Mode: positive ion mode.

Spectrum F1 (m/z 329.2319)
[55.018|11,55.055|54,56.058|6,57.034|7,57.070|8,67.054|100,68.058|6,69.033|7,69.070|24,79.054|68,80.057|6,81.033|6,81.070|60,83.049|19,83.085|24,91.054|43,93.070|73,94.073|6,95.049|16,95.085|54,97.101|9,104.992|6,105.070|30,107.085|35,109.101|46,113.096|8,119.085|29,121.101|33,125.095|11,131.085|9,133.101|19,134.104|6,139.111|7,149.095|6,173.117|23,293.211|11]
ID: Level 3: related to the [M+H]+ ion of Avocadyne Acetate, C#CCCCCCCCCCCCC(O)CC(O)COC(C)=O, with +O -CH2 (+1.9793 Da). 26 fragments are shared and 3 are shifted. Formula C18H32O5, [M+H]+. The formula is firmer than the structure. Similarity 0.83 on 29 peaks. Energy setting: 27.5.
Peaks: m/z 55.055 C4H7+; m/z 57.034 C3H5O+; m/z 57.070 C4H9+; m/z 67.054 C5H7+; m/z 69.033 C4H5O+; m/z 69.070 C5H9+; m/z 79.054 C6H7+; m/z 81.033 C5H5O+; m/z 81.070 C6H9+; m/z 83.049 C5H7O+; m/z 83.085 C6H11+; m/z 91.054 C7H7+; m/z 93.070 C7H9+; m/z 95.049 C6H7O+; m/z 95.085 C7H11+; m/z 97.101 C7H13+; m/z 105.070 C8H9+; m/z 107.085 C8H11+; m/z 109.101 C8H13+; m/z 119.085 C9H11+; m/z 121.101 C9H13+; m/z 125.095 C8H13O+; m/z 133.101 C10H13+ (C8H20O5 lost); m/z 149.095 C10H13O+ (C8H20O4 lost)

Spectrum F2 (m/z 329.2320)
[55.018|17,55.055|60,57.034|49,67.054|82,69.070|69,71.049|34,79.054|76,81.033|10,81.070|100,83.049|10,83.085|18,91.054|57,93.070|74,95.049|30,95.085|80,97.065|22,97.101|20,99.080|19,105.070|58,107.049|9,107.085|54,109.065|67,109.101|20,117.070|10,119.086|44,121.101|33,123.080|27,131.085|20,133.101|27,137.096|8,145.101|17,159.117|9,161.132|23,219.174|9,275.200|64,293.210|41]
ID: Composition C18H33O5+; not identified further. Estimated probability 1.00. Energy setting: 27.5.
Peaks: m/z 55.018 C3H3O+; m/z 55.055 C4H7+; m/z 57.034 C3H5O+; m/z 67.054 C5H7+; m/z 69.070 C5H9+; m/z 71.049 C4H7O+; m/z 79.054 C6H7+; m/z 81.033 C5H5O+; m/z 81.070 C6H9+; m/z 83.049 C5H7O+; m/z 83.085 C6H11+; m/z 91.054 C7H7+; m/z 93.070 C7H9+; m/z 95.049 C6H7O+; m/z 95.085 C7H11+; m/z 97.065 C6H9O+; m/z 97.101 C7H13+; m/z 99.080 C6H11O+; m/z 105.070 C8H9+; m/z 107.049 C7H7O+; m/z 107.085 C8H11+; m/z 109.065 C7H9O+; m/z 109.101 C8H13+; m/z 117.070 C9H9+; m/z 119.086 C9H11+; m/z 121.101 C9H13+; m/z 123.080 C8H11O+; m/z 131.085 C10H11+ (C8H22O5 lost); m/z 133.101 C10H13+ (C8H20O5 lost); m/z 137.096 C9H13O+ (C9H20O4 lost); m/z 145.101 C11H13+ (C7H20O5 lost); m/z 159.117 C12H15+ (C6H18O5 lost); m/z 161.132 C12H17+ (C6H16O5 lost); m/z 219.174 C15H23O+ (C3H10O4 lost); m/z 275.200 C18H27O2+ (3 H2O lost); m/z 293.210 C18H29O3+ (2 H2O lost)

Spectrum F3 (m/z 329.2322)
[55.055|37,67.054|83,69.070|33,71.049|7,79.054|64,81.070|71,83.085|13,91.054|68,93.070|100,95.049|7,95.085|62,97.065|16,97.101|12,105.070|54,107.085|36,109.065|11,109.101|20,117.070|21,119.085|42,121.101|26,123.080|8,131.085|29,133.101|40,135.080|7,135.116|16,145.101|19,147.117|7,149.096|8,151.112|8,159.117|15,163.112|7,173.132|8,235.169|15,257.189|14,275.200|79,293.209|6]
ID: Composition C18H33O5+; not identified further. Estimated probability 1.00. Energy setting: 27.5.
Peaks: m/z 55.055 C4H7+; m/z 67.054 C5H7+; m/z 69.070 C5H9+; m/z 71.049 C4H7O+; m/z 79.054 C6H7+; m/z 81.070 C6H9+; m/z 83.085 C6H11+; m/z 91.054 C7H7+; m/z 93.070 C7H9+; m/z 95.049 C6H7O+; m/z 95.085 C7H11+; m/z 97.065 C6H9O+; m/z 97.101 C7H13+; m/z 105.070 C8H9+; m/z 107.085 C8H11+; m/z 109.065 C7H9O+; m/z 109.101 C8H13+; m/z 117.070 C9H9+; m/z 119.085 C9H11+; m/z 121.101 C9H13+; m/z 123.080 C8H11O+; m/z 131.085 C10H11+ (C8H22O5 lost); m/z 133.101 C10H13+ (C8H20O5 lost); m/z 135.080 C9H11O+ (C9H22O4 lost); m/z 135.116 C10H15+ (C8H18O5 lost); m/z 145.101 C11H13+ (C7H20O5 lost); m/z 147.117 C11H15+ (C7H18O5 lost); m/z 149.096 C10H13O+ (C8H20O4 lost); m/z 151.112 C10H15O+ (C8H18O4 lost); m/z 159.117 C12H15+ (C6H18O5 lost); m/z 163.112 C11H15O+ (C7H18O4 lost); m/z 173.132 C13H17+ (C5H16O5 lost); m/z 235.169 C15H23O2+ (C3H10O3 lost); m/z 257.189 C18H25O+ (H8O4 lost); m/z 275.200 C18H27O2+ (3 H2O lost)

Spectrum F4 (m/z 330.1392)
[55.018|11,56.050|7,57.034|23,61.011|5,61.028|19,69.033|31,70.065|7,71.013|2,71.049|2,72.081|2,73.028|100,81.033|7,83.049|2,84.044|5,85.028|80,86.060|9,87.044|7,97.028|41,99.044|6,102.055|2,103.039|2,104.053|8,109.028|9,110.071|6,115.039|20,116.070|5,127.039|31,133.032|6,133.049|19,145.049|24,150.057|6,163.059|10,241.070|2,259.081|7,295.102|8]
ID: Composition C11H24NO10+; not identified further. Estimated probability 1.00. Energy setting: 27.5.
Peaks: m/z 55.018 C3H3O+; m/z 57.034 C3H5O+; m/z 61.028 C2H5O2+; m/z 69.033 C4H5O+; m/z 73.028 C3H5O2+; m/z 81.033 C5H5O+; m/z 85.028 C4H5O2+; m/z 87.044 C4H7O2+; m/z 97.028 C5H5O2+; m/z 99.044 C5H7O2+; m/z 109.028 C6H5O2+; m/z 115.039 C5H7O3+; m/z 127.039 C6H7O3+; m/z 133.049 C5H9O4+ (C6H15NO6 lost); m/z 145.049 C6H9O4+ (C5H15NO6 lost); m/z 163.059 C6H11O5+ (C5H13NO5 lost); m/z 259.081 C11H15O7+ (H9NO3 lost); m/z 295.102 C11H19O9+ (H2O + NH3 lost)

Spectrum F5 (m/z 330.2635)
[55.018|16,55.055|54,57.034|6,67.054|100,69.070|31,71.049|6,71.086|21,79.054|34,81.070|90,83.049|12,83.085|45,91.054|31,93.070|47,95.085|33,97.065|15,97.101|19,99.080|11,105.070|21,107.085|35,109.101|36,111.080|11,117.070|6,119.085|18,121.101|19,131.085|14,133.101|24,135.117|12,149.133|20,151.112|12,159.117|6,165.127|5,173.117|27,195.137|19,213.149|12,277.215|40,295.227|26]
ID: Ion C18H36NO4+, likely [M+NH4]+ of C18H32O4; structure open. Estimated probability 0.97. Energy setting: 27.5.
Peaks: m/z 55.018 C3H3O+; m/z 55.055 C4H7+; m/z 57.034 C3H5O+; m/z 67.054 C5H7+; m/z 69.070 C5H9+; m/z 71.049 C4H7O+; m/z 71.086 C5H11+; m/z 79.054 C6H7+; m/z 81.070 C6H9+; m/z 83.049 C5H7O+; m/z 83.085 C6H11+; m/z 91.054 C7H7+; m/z 93.070 C7H9+; m/z 95.085 C7H11+; m/z 97.065 C6H9O+; m/z 97.101 C7H13+; m/z 99.080 C6H11O+; m/z 105.070 C8H9+; m/z 107.085 C8H11+; m/z 109.101 C8H13+; m/z 111.080 C7H11O+; m/z 117.070 C9H9+; m/z 119.085 C9H11+; m/z 121.101 C9H13+; m/z 131.085 C10H11+ (C8H25NO4 lost); m/z 133.101 C10H13+ (C8H23NO4 lost); m/z 135.117 C10H15+ (C8H21NO4 lost); m/z 149.133 C11H17+ (C7H19NO4 lost); m/z 151.112 C10H15O+ (C8H21NO3 lost); m/z 159.117 C12H15+ (C6H21NO4 lost); m/z 165.127 C11H17O+ (C7H19NO3 lost); m/z 173.117 C9H17O3+ (C9H19NO lost); m/z 213.149 C12H21O3+ (C6H15NO lost); m/z 295.227 C18H31O3+ (H2O + NH3 lost)

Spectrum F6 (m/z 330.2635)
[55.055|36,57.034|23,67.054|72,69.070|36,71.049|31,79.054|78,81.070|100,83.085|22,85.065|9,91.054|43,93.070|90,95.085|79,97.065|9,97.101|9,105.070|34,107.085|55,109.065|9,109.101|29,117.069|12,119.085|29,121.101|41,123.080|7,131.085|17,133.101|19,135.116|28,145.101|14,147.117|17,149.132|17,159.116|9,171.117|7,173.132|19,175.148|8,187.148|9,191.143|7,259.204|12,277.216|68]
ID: Composition C18H36NO4+; not identified further. Estimated probability 1.00. Energy setting: 27.5.
Peaks: m/z 55.055 C4H7+; m/z 57.034 C3H5O+; m/z 67.054 C5H7+; m/z 69.070 C5H9+; m/z 71.049 C4H7O+; m/z 79.054 C6H7+; m/z 81.070 C6H9+; m/z 83.085 C6H11+; m/z 85.065 C5H9O+; m/z 91.054 C7H7+; m/z 93.070 C7H9+; m/z 95.085 C7H11+; m/z 97.065 C6H9O+; m/z 97.101 C7H13+; m/z 105.070 C8H9+; m/z 107.085 C8H11+; m/z 109.065 C7H9O+; m/z 109.101 C8H13+; m/z 117.069 C9H9+; m/z 119.085 C9H11+; m/z 121.101 C9H13+; m/z 123.080 C8H11O+; m/z 131.085 C10H11+ (C8H25NO4 lost); m/z 133.101 C10H13+ (C8H23NO4 lost); m/z 135.116 C10H15+ (C8H21NO4 lost); m/z 145.101 C11H13+ (C7H23NO4 lost); m/z 147.117 C11H15+ (C7H21NO4 lost); m/z 149.132 C11H17+ (C7H19NO4 lost); m/z 159.116 C12H15+ (C6H21NO4 lost); m/z 171.117 C13H15+ (C5H21NO4 lost); m/z 173.132 C13H17+ (C5H19NO4 lost); m/z 175.148 C13H19+ (C5H17NO4 lost); m/z 277.216 C18H29O2+ (2 H2O + NH3 lost)

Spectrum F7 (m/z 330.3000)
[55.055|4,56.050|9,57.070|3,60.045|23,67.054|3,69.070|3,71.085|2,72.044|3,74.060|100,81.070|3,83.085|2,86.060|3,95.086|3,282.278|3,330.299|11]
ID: Composition C19H40NO3+; not identified further. Estimated probability 1.00. Energy setting: 27.5.
Peaks: m/z 56.050 C3H6N+; m/z 60.045 C2H6NO+; m/z 74.060 C3H8NO+; m/z 330.299 C19H40NO3+ (precursor)

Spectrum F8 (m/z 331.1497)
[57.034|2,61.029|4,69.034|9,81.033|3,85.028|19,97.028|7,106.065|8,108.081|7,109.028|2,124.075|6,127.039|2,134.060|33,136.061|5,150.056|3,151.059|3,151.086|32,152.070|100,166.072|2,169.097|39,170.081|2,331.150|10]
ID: Ion C14H23N2O7+, likely [M+H]+ of C14H22N2O7; structure open. Estimated probability 0.96. Energy setting: 27.5.
Structure candidates for C14H22N2O7 [M+H]+, most likely first: 18% Cc1ncc(CO)c(CN)c1OC1OC(CO)C(O)C(O)C1O; 15% Cc1ncc(COC2OC(CO)C(O)C(O)C2O)c(CN)c1O; 67% other
Peaks: m/z 61.029 C2H5O2+; m/z 69.034 C4H5O+; m/z 85.028 C4H5O2+; m/z 97.028 C5H5O2+; m/z 106.065 C7H8N+; m/z 108.081 C7H10N+; m/z 124.075 C7H10NO+; m/z 134.060 C8H8NO+ (C6H15NO6 lost); m/z 151.086 C8H11N2O+ (C6H12O6 lost); m/z 152.070 C8H10NO2+ (C6H13NO5 lost); m/z 169.097 C8H13N2O2+ (C6H10O5 lost); m/z 331.150 C14H23N2O7+ (precursor)

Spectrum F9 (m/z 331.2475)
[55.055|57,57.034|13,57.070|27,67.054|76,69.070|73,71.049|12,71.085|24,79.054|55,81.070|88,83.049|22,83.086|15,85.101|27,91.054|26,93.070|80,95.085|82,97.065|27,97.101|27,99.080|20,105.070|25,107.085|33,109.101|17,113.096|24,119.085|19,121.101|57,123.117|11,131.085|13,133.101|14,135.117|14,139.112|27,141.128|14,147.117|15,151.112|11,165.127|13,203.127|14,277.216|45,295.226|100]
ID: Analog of FA 18:2;O; mass difference +34.0055, +H2O2. 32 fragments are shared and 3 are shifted. Likely C18H34O5, observed as [M+H]+. Most simply two hydroxyls across a double bond, position undetermined. The link is tentative. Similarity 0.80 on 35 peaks. Energy setting: 27.5.
Peaks: m/z 55.055 C4H7+; m/z 57.070 C4H9+; m/z 67.054 C5H7+; m/z 69.070 C5H9+; m/z 71.049 C4H7O+; m/z 71.085 C5H11+; m/z 79.054 C6H7+; m/z 81.070 C6H9+; m/z 83.049 C5H7O+; m/z 83.086 C6H11+; m/z 85.101 C6H13+; m/z 91.054 C7H7+; m/z 93.070 C7H9+; m/z 95.085 C7H11+; m/z 97.065 C6H9O+; m/z 97.101 C7H13+; m/z 99.080 C6H11O+; m/z 105.070 C8H9+; m/z 107.085 C8H11+; m/z 109.101 C8H13+; m/z 119.085 C9H11+; m/z 121.101 C9H13+; m/z 123.117 C9H15+; m/z 131.085 C10H11+; m/z 133.101 C10H13+ (C8H22O5 lost); m/z 135.117 C10H15+ (C8H20O5 lost); m/z 139.112 C9H15O+ (C9H20O4 lost); m/z 147.117 C11H15+ (C7H20O5 lost); m/z 277.216 C18H29O2+ (3 H2O lost); m/z 295.226 C18H31O3+ (2 H2O lost)

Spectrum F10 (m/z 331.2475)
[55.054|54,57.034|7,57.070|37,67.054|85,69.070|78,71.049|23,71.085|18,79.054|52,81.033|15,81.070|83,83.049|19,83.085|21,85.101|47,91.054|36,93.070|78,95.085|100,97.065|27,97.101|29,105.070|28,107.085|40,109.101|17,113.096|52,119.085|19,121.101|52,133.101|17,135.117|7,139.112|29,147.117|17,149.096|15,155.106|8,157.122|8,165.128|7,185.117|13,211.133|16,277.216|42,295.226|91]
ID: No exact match. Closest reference: FA 18:1;O2 ([M+H]+ 315.2530), shifted by +15.9949 (+O). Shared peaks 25, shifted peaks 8. That gives C18H34O5 ([M+H]+). The link is tentative. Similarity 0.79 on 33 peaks. Energy setting: 27.5.
Peaks: m/z 55.054 C4H7+; m/z 57.070 C4H9+; m/z 67.054 C5H7+; m/z 69.070 C5H9+; m/z 71.049 C4H7O+; m/z 71.085 C5H11+; m/z 79.054 C6H7+; m/z 81.070 C6H9+; m/z 83.049 C5H7O+; m/z 83.085 C6H11+; m/z 85.101 C6H13+; m/z 91.054 C7H7+; m/z 93.070 C7H9+; m/z 95.085 C7H11+; m/z 97.065 C6H9O+; m/z 97.101 C7H13+; m/z 107.085 C8H11+; m/z 109.101 C8H13+; m/z 113.096 C7H13O+; m/z 119.085 C9H11+; m/z 121.101 C9H13+; m/z 133.101 C10H13+ (C8H22O5 lost); m/z 135.117 C10H15+ (C8H20O5 lost); m/z 139.112 C9H15O+ (C9H20O4 lost); m/z 147.117 C11H15+ (C7H20O5 lost); m/z 149.096 C10H13O+ (C8H22O4 lost); m/z 165.128 C11H17O+ (C7H18O4 lost); m/z 277.216 C18H29O2+ (3 H2O lost); m/z 295.226 C18H31O3+ (2 H2O lost)

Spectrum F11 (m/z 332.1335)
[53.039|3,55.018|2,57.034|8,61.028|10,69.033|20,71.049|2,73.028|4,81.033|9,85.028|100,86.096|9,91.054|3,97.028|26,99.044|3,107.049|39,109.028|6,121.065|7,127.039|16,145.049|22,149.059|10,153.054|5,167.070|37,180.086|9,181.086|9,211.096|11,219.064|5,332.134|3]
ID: Composition C14H22NO8+; not identified further. Likely class: Organooxygen compounds. Estimated probability 1.00. Energy setting: 27.5.
Peaks: m/z 57.034 C3H5O+; m/z 61.028 C2H5O2+; m/z 69.033 C4H5O+; m/z 81.033 C5H5O+; m/z 85.028 C4H5O2+; m/z 97.028 C5H5O2+; m/z 107.049 C7H7O+; m/z 109.028 C6H5O2+; m/z 121.065 C8H9O+; m/z 127.039 C6H7O3+; m/z 145.049 C6H9O4+ (C8H13NO4 lost); m/z 149.059 C9H9O2+ (C5H13NO6 lost); m/z 153.054 C8H9O3+ (C6H13NO5 lost); m/z 167.070 C9H11O3+ (C5H11NO5 lost); m/z 180.086 C6H14NO5+ (C8H8O3 lost); m/z 181.086 C10H13O3+ (C4H9NO5 lost); m/z 211.096 C11H15O4+ (C3H7NO4 lost); m/z 219.064 C12H11O4+ (C2H11NO4 lost); m/z 332.134 C14H22NO8+ (precursor)

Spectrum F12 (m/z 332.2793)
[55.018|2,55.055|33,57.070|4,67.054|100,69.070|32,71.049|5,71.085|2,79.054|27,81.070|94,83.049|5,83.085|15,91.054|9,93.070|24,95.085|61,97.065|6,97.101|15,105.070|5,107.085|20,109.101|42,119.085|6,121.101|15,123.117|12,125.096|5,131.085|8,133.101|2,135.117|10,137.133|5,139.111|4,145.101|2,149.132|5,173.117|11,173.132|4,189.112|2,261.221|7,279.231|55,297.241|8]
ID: Ion C18H38NO4+, likely [M+NH4]+ of C18H34O4; structure open. Estimated probability 0.96. Energy setting: 27.5.
Peaks: m/z 55.055 C4H7+; m/z 57.070 C4H9+; m/z 67.054 C5H7+; m/z 69.070 C5H9+; m/z 71.049 C4H7O+; m/z 79.054 C6H7+; m/z 81.070 C6H9+; m/z 83.049 C5H7O+; m/z 83.085 C6H11+; m/z 91.054 C7H7+; m/z 93.070 C7H9+; m/z 95.085 C7H11+; m/z 97.065 C6H9O+; m/z 97.101 C7H13+; m/z 105.070 C8H9+; m/z 107.085 C8H11+; m/z 109.101 C8H13+; m/z 119.085 C9H11+; m/z 121.101 C9H13+; m/z 123.117 C9H15+; m/z 125.096 C8H13O+; m/z 131.085 C10H11+; m/z 135.117 C10H15+ (C8H23NO4 lost); m/z 137.133 C10H17+ (C8H21NO4 lost); m/z 139.111 C9H15O+ (C9H23NO3 lost); m/z 149.132 C11H17+ (C7H21NO4 lost); m/z 173.117 C9H17O3+ (C9H21NO lost); m/z 261.221 C18H29O+ (H9NO3 lost); m/z 279.231 C18H31O2+ (2 H2O + NH3 lost)

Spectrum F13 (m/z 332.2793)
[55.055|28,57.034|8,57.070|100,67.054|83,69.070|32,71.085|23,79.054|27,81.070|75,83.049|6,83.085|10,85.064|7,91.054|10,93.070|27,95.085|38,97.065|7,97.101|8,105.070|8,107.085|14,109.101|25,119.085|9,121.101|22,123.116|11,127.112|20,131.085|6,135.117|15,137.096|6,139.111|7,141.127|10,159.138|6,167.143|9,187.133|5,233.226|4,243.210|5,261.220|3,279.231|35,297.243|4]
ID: Ion C18H38NO4+, likely [M+NH4]+ of C18H34O4; structure open. Estimated probability 0.78. Energy setting: 27.5.
Peaks: m/z 55.055 C4H7+; m/z 57.034 C3H5O+; m/z 57.070 C4H9+; m/z 67.054 C5H7+; m/z 69.070 C5H9+; m/z 71.085 C5H11+; m/z 79.054 C6H7+; m/z 81.070 C6H9+; m/z 83.049 C5H7O+; m/z 83.085 C6H11+; m/z 85.064 C5H9O+; m/z 91.054 C7H7+; m/z 93.070 C7H9+; m/z 95.085 C7H11+; m/z 97.065 C6H9O+; m/z 97.101 C7H13+; m/z 105.070 C8H9+; m/z 107.085 C8H11+; m/z 109.101 C8H13+; m/z 119.085 C9H11+; m/z 121.101 C9H13+; m/z 123.116 C9H15+; m/z 127.112 C8H15O+; m/z 131.085 C10H11+; m/z 135.117 C10H15+ (C8H23NO4 lost); m/z 137.096 C9H13O+ (C9H25NO3 lost); m/z 139.111 C9H15O+ (C9H23NO3 lost); m/z 141.127 C9H17O+ (C9H21NO3 lost); m/z 159.138 C9H19O2+ (C9H19NO2 lost); m/z 167.143 C11H19O+ (C7H19NO3 lost); m/z 187.133 C10H19O3+ (C8H19NO lost); m/z 233.226 C17H29+ (CH9NO4 lost); m/z 243.210 C18H27+ (H11NO4 lost); m/z 279.231 C18H31O2+ (2 H2O + NH3 lost)

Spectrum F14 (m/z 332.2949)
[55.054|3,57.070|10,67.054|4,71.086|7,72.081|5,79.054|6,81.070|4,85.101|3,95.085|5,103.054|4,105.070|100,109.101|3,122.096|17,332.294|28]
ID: Ion C22H38NO+, likely [M+H]+ of C22H37NO; structure open. Likely class: Fatty Acyls. Estimated probability 0.96. Energy setting: 27.5.
Structure candidates for C22H37NO [M+H]+, most likely first: 30% phenylethylamide 331, CCCCCCCCCCCCCC(=O)NCCc1ccccc1; 70% other
Peaks: m/z 57.070 C4H9+; m/z 67.054 C5H7+; m/z 71.086 C5H11+; m/z 72.081 C4H10N+; m/z 79.054 C6H7+; m/z 81.070 C6H9+; m/z 95.085 C7H11+; m/z 105.070 C8H9+; m/z 122.096 C8H12N+; m/z 332.294 C22H38NO+ (precursor)

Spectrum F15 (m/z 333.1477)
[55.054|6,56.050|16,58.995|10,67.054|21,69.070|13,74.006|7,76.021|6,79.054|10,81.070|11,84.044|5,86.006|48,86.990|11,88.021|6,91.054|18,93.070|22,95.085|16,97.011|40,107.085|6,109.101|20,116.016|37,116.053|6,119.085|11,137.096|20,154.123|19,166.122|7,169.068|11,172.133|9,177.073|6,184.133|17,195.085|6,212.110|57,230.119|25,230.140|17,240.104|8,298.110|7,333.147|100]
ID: Ion C14H25N2O5S+, likely [M+H]+ of C14H24N2O5S; structure open. Estimated probability 0.87. Energy setting: 27.5.
Structure candidates for C14H24N2O5S [M+H]+, most likely first: 17% O=C(O)CCCCCCCC1NC(C(=O)NCC(=O)O)CS1 (in silico); 83% other
Peaks: m/z 55.054 C4H7+; m/z 56.050 C3H6N+; m/z 58.995 C2H3S+; m/z 67.054 C5H7+; m/z 69.070 C5H9+; m/z 74.006 C2H4NS+; m/z 76.021 C2H6NS+; m/z 79.054 C6H7+; m/z 81.070 C6H9+; m/z 84.044 C4H6NO+; m/z 86.006 C3H4NS+; m/z 86.990 C3H3OS+; m/z 88.021 C3H6NS+; m/z 91.054 C7H7+; m/z 93.070 C7H9+; m/z 95.085 C7H11+; m/z 97.011 C5H5S+; m/z 107.085 C8H11+; m/z 109.101 C8H13+; m/z 116.016 C4H6NOS+; m/z 116.053 C5H10NS+; m/z 119.085 C9H11+; m/z 137.096 C9H13O+ (C5H12N2O4S lost); m/z 154.123 C9H16NO+ (C5H9NO4S lost); m/z 166.122 C10H16NO+ (C4H9NO4S lost); m/z 169.068 C9H13OS+ (C5H12N2O4 lost); m/z 172.133 C9H18NO2+ (C5H7NO3S lost); m/z 177.073 C11H13S+ (C3H12N2O5 lost); m/z 184.133 C10H18NO2+ (C4H7NO3S lost); m/z 212.110 C11H18NOS+ (C3H7NO4 lost); m/z 298.110 C14H20NO4S+ (H2O + NH3 lost); m/z 333.147 C14H25N2O5S+ (precursor)

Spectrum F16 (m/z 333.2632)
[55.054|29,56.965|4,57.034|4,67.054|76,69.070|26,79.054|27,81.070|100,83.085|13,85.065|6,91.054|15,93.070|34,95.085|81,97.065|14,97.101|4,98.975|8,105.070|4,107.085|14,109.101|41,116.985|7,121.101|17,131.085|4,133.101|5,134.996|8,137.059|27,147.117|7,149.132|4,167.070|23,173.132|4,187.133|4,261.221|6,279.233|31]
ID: Ion C18H37O5+, likely [M+H]+ of C18H36O5; structure open. Likely class: Fatty Acyls. Estimated probability 0.97. Energy setting: 27.5.
Peaks: m/z 55.054 C4H7+; m/z 57.034 C3H5O+; m/z 67.054 C5H7+; m/z 69.070 C5H9+; m/z 79.054 C6H7+; m/z 81.070 C6H9+; m/z 83.085 C6H11+; m/z 85.065 C5H9O+; m/z 91.054 C7H7+; m/z 93.070 C7H9+; m/z 95.085 C7H11+; m/z 97.065 C6H9O+; m/z 97.101 C7H13+; m/z 107.085 C8H11+; m/z 109.101 C8H13+; m/z 121.101 C9H13+; m/z 133.101 C10H13+; m/z 137.059 C8H9O2+ (C10H28O3 lost); m/z 147.117 C11H15+ (C7H22O5 lost); m/z 149.132 C11H17+ (C7H20O5 lost); m/z 173.132 C13H17+ (C5H20O5 lost); m/z 261.221 C18H29O+ (H8O4 lost)

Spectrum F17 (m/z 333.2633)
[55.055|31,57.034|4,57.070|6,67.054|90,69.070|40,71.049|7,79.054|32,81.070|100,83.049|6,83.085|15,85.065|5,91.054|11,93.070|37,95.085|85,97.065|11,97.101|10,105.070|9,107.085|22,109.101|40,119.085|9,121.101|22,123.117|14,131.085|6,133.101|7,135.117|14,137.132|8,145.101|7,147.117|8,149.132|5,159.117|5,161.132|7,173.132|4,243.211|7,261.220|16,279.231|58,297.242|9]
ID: Ion C18H37O5+, likely [M+H]+ of C18H36O5; structure open. Estimated probability 0.98. Energy setting: 27.5.
Structure candidates for C18H36O5 [M+H]+, most likely first: 5% CCCCCC(O)C(O)CC(O)CCCCCCCCC(=O)O (in silico); 4% 9,10,13-trihydroxystearic acid, CCCCCC(O)CCC(O)C(O)CCCCCCCC(=O)O; 3% 9,12,13-trihydroxyoctadecanoic acid, CCCCCC(O)C(O)CCC(O)CCCCCCCC(=O)O (in silico); 88% other
Peaks: m/z 55.055 C4H7+; m/z 57.070 C4H9+; m/z 67.054 C5H7+; m/z 69.070 C5H9+; m/z 71.049 C4H7O+; m/z 79.054 C6H7+; m/z 81.070 C6H9+; m/z 83.049 C5H7O+; m/z 83.085 C6H11+; m/z 85.065 C5H9O+; m/z 91.054 C7H7+; m/z 93.070 C7H9+; m/z 95.085 C7H11+; m/z 97.065 C6H9O+; m/z 97.101 C7H13+; m/z 105.070 C8H9+; m/z 107.085 C8H11+; m/z 109.101 C8H13+; m/z 119.085 C9H11+; m/z 121.101 C9H13+; m/z 123.117 C9H15+; m/z 131.085 C10H11+; m/z 133.101 C10H13+; m/z 135.117 C10H15+ (C8H22O5 lost); m/z 137.132 C10H17+ (C8H20O5 lost); m/z 145.101 C11H13+ (C7H24O5 lost); m/z 147.117 C11H15+ (C7H22O5 lost); m/z 149.132 C11H17+ (C7H20O5 lost); m/z 159.117 C12H15+ (C6H22O5 lost); m/z 161.132 C12H17+ (C6H20O5 lost); m/z 173.132 C13H17+ (C5H20O5 lost); m/z 243.211 C18H27+ (H10O5 lost); m/z 261.220 C18H29O+ (H8O4 lost); m/z 279.231 C18H31O2+ (3 H2O lost); m/z 297.242 C18H33O3+ (2 H2O lost)

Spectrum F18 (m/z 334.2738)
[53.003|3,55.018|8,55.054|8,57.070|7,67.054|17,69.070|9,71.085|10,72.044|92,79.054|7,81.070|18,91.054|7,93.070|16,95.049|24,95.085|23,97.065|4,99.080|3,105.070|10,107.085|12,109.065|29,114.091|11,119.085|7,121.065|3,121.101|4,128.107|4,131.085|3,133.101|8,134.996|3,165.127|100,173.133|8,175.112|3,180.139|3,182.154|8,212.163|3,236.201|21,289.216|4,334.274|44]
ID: Composition C21H36NO2+; not identified further. Estimated probability 0.97. Energy setting: 27.5.
Peaks: m/z 55.018 C3H3O+; m/z 55.054 C4H7+; m/z 57.070 C4H9+; m/z 67.054 C5H7+; m/z 69.070 C5H9+; m/z 71.085 C5H11+; m/z 72.044 C3H6NO+; m/z 79.054 C6H7+; m/z 81.070 C6H9+; m/z 91.054 C7H7+; m/z 93.070 C7H9+; m/z 95.049 C6H7O+; m/z 95.085 C7H11+; m/z 105.070 C8H9+; m/z 107.085 C8H11+; m/z 109.065 C7H9O+; m/z 114.091 C6H12NO+; m/z 119.085 C9H11+; m/z 128.107 C7H14NO+; m/z 133.101 C10H13+; m/z 165.127 C11H17O+ (C10H19NO lost); m/z 173.133 C13H17+ (C8H19NO2 lost); m/z 182.154 C11H20NO+ (C10H16O lost); m/z 236.201 C15H26NO+ (C6H10O lost); m/z 289.216 C19H29O2+ (C2H7N lost); m/z 334.274 C21H36NO2+ (precursor)

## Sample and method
Species named by the depositors: Zea mays
Instrument: Q Exactive
Study: Reference metabolome of Zea mays, several tissues, redundant spectra removed
